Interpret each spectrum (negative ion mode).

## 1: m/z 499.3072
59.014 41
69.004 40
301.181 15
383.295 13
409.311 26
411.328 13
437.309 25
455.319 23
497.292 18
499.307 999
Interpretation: The ion is C30H43O6-. (p = 1.00). Collision energy 27.5.
Annotated peaks: 59.014: C2H3O2- | 301.181: C19H25O3- loss of C11H18O3 | 383.295: C26H39O2- loss of C4H4O4 | 409.311: C28H41O2- loss of C2H2O4 | 411.328: C28H43O2- loss of C2O4 | 455.319: C29H43O4- loss of CO2 | 499.307: C30H43O6- precursor

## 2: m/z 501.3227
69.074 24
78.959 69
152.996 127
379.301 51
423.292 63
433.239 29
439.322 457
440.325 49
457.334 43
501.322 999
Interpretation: The ion is C30H45O6-. (p = 0.96). Collision energy 27.5.
Annotated peaks: 379.301: C27H39O- loss of C3H6O5 | 423.292: C28H39O3- loss of C2H6O3 | 439.322: C29H43O3- loss of CH2O3 | 457.334: C29H45O4- loss of CO2 | 501.322: C30H45O6- precursor

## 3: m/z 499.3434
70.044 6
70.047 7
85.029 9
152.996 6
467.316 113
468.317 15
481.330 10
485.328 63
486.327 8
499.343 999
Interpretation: The ion is C31H47O5-. (p = 1.00). Collision energy 27.5.
Annotated peaks: 85.029: C4H5O2- | 467.316: C30H43O4- loss of CH4O | 485.328: C30H45O5- loss of CH2 | 499.343: C31H47O5- precursor

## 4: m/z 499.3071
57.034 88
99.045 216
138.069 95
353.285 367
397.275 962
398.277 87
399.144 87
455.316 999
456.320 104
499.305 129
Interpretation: The ion is C30H43O6-. (p = 0.92). Collision energy 27.5.
Annotated peaks: 57.034: C3H5O- | 99.045: C5H7O2- | 353.285: C25H37O- loss of C5H6O5 | 397.275: C26H37O3- loss of C4H6O3 | 455.316: C29H43O4- loss of CO2 | 499.305: C30H43O6- precursor

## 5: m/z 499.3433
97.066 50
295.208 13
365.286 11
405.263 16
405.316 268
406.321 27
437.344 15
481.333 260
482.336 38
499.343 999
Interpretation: The ion is C31H47O5-. Class: Prenol lipids. (p = 1.00). Collision energy 27.5.
Annotated peaks: 97.066: C6H9O- | 365.286: C26H37O- loss of C5H10O4 | 405.316: C29H41O- loss of C2H6O4 | 437.344: C30H45O2- loss of CH2O3 | 481.333: C31H45O4- loss of H2O | 499.343: C31H47O5- precursor

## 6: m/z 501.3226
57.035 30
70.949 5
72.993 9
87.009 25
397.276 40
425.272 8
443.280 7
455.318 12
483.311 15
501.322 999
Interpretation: The ion is C30H45O6-. (p = 1.00). Collision energy 27.5.
Annotated peaks: 57.035: C3H5O- | 72.993: C2HO3- | 87.009: C3H3O3- | 397.276: C26H37O3- loss of C4H8O3 | 443.280: C27H39O5- loss of C3H6O | 455.318: C29H43O4- loss of CH2O2 | 501.322: C30H45O6- precursor

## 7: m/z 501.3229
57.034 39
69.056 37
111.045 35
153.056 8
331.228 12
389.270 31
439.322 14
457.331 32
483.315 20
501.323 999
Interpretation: The ion is C30H45O6-. Class: Prenol lipids. (p = 1.00). Collision energy 27.5.
Annotated peaks: 57.034: C3H5O- | 111.045: C6H7O2- | 153.056: C8H9O3- | 331.228: C21H31O3- loss of C9H14O3 | 389.270: C24H37O4- loss of C6H8O2 | 439.322: C29H43O3- loss of CH2O3 | 501.323: C30H45O6- precursor

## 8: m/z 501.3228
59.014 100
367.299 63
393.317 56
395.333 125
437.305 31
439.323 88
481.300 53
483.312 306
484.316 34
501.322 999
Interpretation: The ion is C30H45O6-. (p = 0.99). Collision energy 27.5.
Annotated peaks: 59.014: C2H3O2- | 393.317: C28H41O- loss of C2H4O5 | 395.333: C28H43O- loss of C2H2O5 | 439.323: C29H43O3- loss of CH2O3 | 483.312: C30H43O5- loss of H2O | 501.322: C30H45O6- precursor

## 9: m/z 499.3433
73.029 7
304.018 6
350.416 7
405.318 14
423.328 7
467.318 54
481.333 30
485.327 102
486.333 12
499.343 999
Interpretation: The ion is C31H47O5-. (p = 1.00). Collision energy 27.5.
Annotated peaks: 73.029: C3H5O2- | 405.318: C29H41O- loss of C2H6O4 | 423.328: C29H43O2- loss of C2H4O3 | 467.318: C30H43O4- loss of CH4O | 481.333: C31H45O4- loss of H2O | 485.327: C30H45O5- loss of CH2 | 499.343: C31H47O5- precursor

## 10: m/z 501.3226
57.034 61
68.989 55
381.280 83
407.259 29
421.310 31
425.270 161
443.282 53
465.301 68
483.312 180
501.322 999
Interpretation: The ion is C30H45O6-. (p = 1.00). Collision energy 27.5.
Annotated peaks: 57.034: C3H5O- | 381.280: C26H37O2- loss of C4H8O4 | 407.259: C27H35O3- loss of C3H10O3 | 425.270: C27H37O4- loss of C3H8O2 | 443.282: C27H39O5- loss of C3H6O | 465.301: C30H41O4- loss of 2 H2O | 483.312: C30H43O5- loss of H2O | 501.322: C30H45O6- precursor

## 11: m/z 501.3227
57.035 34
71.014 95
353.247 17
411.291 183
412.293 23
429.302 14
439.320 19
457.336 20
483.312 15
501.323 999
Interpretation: The ion is C30H45O6-. (p = 0.99). Collision energy 27.5.
Annotated peaks: 57.035: C3H5O- | 71.014: C3H3O2- | 411.291: C27H39O3- loss of C3H6O3 | 429.302: C27H41O4- loss of C3H4O2 | 483.312: C30H43O5- loss of H2O | 501.323: C30H45O6- precursor

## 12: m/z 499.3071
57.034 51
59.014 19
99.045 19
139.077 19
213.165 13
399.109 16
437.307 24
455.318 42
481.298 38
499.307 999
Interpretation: The ion is C30H43O6-. (p = 1.00). Collision energy 27.5.
Annotated peaks: 57.034: C3H5O- | 59.014: C2H3O2- | 99.045: C5H7O2- | 139.077: C8H11O2- | 213.165: C16H21- | 437.307: C29H41O3- loss of CH2O3 | 455.318: C29H43O4- loss of CO2 | 481.298: C30H41O5- loss of H2O | 499.307: C30H43O6- precursor

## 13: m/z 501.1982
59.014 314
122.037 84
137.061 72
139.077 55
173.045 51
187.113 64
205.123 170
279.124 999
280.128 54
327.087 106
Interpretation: Ion C23H33O12-, likely [M+CH3COO]- of C21H30O10; structure open. Class: Prenol lipids. (p = 0.94). Collision energy 27.5.
Annotated peaks: 59.014: C2H3O2- | 137.061: C8H9O2- | 139.077: C8H11O2- | 173.045: C7H9O5- | 187.113: C13H15O- | 205.123: C13H17O2- | 279.124: C15H19O5-
Ranked candidates for C21H30O10 [M+CH3COO]-: CC(C=CC1(O)C2(C)COC1(C)CC(=O)C2)=CC(=O)OC1OC(CO)C(O)C(O)C1O 0.34 | none of these 0.66

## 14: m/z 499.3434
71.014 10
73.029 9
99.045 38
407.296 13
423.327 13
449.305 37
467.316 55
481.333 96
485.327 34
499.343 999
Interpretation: The ion is C31H47O5-. Class: Prenol lipids. (p = 1.00). Collision energy 27.5.
Annotated peaks: 71.014: C3H3O2- | 73.029: C3H5O2- | 99.045: C5H7O2- | 407.296: C28H39O2- loss of C3H8O3 | 423.327: C29H43O2- loss of C2H4O3 | 467.316: C30H43O4- loss of CH4O | 481.333: C31H45O4- loss of H2O | 485.327: C30H45O5- loss of CH2 | 499.343: C31H47O5- precursor

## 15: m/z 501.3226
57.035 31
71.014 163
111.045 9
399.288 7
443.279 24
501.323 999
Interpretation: The ion is C30H45O6-. (p = 0.98). Collision energy 27.5.
Annotated peaks: 57.035: C3H5O- | 71.014: C3H3O2- | 111.045: C6H7O2- | 501.323: C30H45O6- precursor

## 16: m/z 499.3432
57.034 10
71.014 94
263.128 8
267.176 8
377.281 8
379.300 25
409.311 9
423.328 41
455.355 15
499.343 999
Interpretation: The ion is C31H47O5-. (p = 0.99). Collision energy 27.5.
Annotated peaks: 57.034: C3H5O- | 71.014: C3H3O2- | 267.176: C19H23O- | 379.300: C27H39O- loss of C4H8O4 | 409.311: C28H41O2- loss of C3H6O3 | 423.328: C29H43O2- loss of C2H4O3 | 455.355: C30H47O3- loss of CO2 | 499.343: C31H47O5- precursor

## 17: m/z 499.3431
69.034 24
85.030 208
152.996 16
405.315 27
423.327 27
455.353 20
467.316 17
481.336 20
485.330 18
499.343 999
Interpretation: The ion is C31H47O5-. (p = 0.99). Collision energy 27.5.
Annotated peaks: 69.034: C4H5O- | 85.030: C4H5O2- | 423.327: C29H43O2- loss of C2H4O3 | 455.353: C30H47O3- loss of CO2 | 499.343: C31H47O5- precursor

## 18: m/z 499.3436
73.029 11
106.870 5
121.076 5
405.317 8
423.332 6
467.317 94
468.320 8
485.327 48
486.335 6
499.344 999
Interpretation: The ion is C31H47O5-. (p = 1.00). Collision energy 27.5.
Annotated peaks: 73.029: C3H5O2- | 405.317: C29H41O- loss of C2H6O4 | 467.317: C30H43O4- loss of CH4O | 485.327: C30H45O5- loss of CH2 | 499.344: C31H47O5- precursor

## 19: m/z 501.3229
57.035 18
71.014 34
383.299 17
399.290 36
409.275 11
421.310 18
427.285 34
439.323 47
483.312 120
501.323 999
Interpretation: The ion is C30H45O6-. (p = 0.97). Collision energy 27.5.
Annotated peaks: 57.035: C3H5O- | 71.014: C3H3O2- | 399.290: C26H39O3- loss of C4H6O3 | 409.275: C27H37O3- loss of C3H8O3 | 439.323: C29H43O3- loss of CH2O3 | 483.312: C30H43O5- loss of H2O | 501.323: C30H45O6- precursor

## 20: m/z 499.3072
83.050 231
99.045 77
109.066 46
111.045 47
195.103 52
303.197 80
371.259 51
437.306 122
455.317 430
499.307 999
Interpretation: The ion is C30H43O6-. (p = 1.00). Collision energy 27.5.
Annotated peaks: 83.050: C5H7O- | 99.045: C5H7O2- | 109.066: C7H9O- | 111.045: C6H7O2- | 195.103: C11H15O3- | 303.197: C19H27O3- loss of C11H16O3 | 437.306: C29H41O3- loss of CH2O3 | 455.317: C29H43O4- loss of CO2 | 499.307: C30H43O6- precursor

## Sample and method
Species named by the depositors: Schisandra chinensis
Acquired on: Q Exactive
Project: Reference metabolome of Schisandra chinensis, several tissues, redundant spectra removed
